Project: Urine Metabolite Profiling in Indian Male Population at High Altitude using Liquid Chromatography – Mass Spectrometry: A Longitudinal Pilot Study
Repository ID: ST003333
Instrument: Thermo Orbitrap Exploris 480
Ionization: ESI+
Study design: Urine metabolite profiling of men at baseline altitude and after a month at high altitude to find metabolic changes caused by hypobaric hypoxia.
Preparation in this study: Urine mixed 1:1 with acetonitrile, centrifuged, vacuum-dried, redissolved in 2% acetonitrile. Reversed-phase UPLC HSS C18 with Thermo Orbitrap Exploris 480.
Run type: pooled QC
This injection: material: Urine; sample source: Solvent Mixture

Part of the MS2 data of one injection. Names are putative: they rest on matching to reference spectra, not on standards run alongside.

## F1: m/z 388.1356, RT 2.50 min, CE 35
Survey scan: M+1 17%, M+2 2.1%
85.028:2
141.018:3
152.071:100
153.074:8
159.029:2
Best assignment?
Level 4: C15H21N3O9 | [M+H]+.
Peaks: 152.071 C8H10NO2+

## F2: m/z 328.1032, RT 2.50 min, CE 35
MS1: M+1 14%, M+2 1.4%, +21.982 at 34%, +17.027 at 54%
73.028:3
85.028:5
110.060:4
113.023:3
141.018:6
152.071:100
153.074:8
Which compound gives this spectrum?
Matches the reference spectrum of Acetaminophen glucuronide. Formula C14H17NO8, ion [M+H]+, structure CC(=O)Nc1ccc(OC2OC(C(=O)O)C(O)C(O)C2O)cc1. A positional isomer or stereoisomer could give the same spectrum. (Organooxygen compounds).
Peaks: 73.028 C3H5O2+; 85.028 C4H5O2+; 110.060 C6H8NO+; 113.023 C5H5O3+; 141.018 C6H5O4+; 152.071 C8H10NO2+

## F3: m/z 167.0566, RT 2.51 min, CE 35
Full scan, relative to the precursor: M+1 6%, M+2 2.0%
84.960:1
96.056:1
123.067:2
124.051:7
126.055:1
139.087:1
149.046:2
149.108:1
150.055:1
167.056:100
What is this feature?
Ion C6H7N4O2+, likely [M+H]+ of C6H6N4O2; structure open. Class: Imidazopyrimidines.
Possible structures for C6H6N4O2 [M+H]+ (probability): 3-Methylxanthine, Cn1c(=O)[nH]c(=O)c2[nH]cnc21, p=0.36; 7-methylxanthine, Cn1cnc2nc(O)nc(O)c21, p=0.19; 5-amino-3-methylimidazo[4,5-d][1,3]oxazin-7-one, Cn1cnc2c(=O)oc(N)nc21, p=0.04; none of these, p=0.41
Peaks: 96.056 C4H6N3+ (loss of C2HNO2); 123.067 C5H7N4+ (loss of CO2); 124.051 C5H6N3O+ (loss of HNCO); 149.046 C6H5N4O+ (loss of H2O); 167.056 C6H7N4O2+ precursor
